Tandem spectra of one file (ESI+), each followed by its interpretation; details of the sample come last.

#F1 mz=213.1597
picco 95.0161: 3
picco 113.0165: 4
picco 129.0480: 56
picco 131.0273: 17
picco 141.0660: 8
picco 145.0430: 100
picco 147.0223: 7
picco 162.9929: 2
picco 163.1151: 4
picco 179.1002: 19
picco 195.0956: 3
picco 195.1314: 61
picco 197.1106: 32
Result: No annotation. It comes off at 13.0 min.

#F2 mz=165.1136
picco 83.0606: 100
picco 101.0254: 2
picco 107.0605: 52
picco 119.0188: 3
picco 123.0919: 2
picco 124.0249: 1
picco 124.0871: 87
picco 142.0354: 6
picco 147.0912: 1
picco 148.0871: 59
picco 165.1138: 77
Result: The ion is C8H13N4+. Estimated probability 1.00. It comes off at 13.0 min.
Peak formulas, by exact mass: 83.0606 C4H7N2+ (loss of C4H6N2) | 107.0605 C6H7N2+ (loss of C2H6N2) | 124.0871 C6H10N3+ (loss of C2H3N) | 148.0871 C8H10N3+ (loss of NH3) | 165.1138 precursor

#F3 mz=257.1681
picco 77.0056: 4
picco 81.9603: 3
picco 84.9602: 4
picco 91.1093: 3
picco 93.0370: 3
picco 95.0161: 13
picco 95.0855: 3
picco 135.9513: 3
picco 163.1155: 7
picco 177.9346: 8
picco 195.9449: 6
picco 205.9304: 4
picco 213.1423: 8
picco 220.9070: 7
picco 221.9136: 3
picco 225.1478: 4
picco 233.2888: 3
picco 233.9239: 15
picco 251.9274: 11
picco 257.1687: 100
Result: Unknown. It comes off at 13.0 min.

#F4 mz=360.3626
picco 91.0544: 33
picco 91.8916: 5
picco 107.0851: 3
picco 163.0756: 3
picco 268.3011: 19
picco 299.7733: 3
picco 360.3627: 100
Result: [M]+ of C25H46N: Cetalkonium, CCCCCCCCCCCCCCCC[N+](C)(C)Cc1ccccc1, or an isomer much like it. Estimated probability 0.91. It comes off at 13.0 min.
Peak formulas, by exact mass: 91.0544 C7H7+ | 107.0851 C8H11+ | 268.3011 C18H38N+ (loss of C7H8) | 360.3627 precursor
Ranked candidates for C25H46N [M]+: 0.46 Cetalkonium, CCCCCCCCCCCCCCCC[N+](C)(C)Cc1ccccc1 | 0.54 not listed

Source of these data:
Source given for the study: Ocean Environmental Samples
Acquired on: Q Exactive
Study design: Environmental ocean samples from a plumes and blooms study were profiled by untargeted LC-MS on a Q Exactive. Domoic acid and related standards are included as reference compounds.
Run details: method: Q Exactive LC-MS
Dataset: 220420 PlumesBlooms EnvMetabOrbi
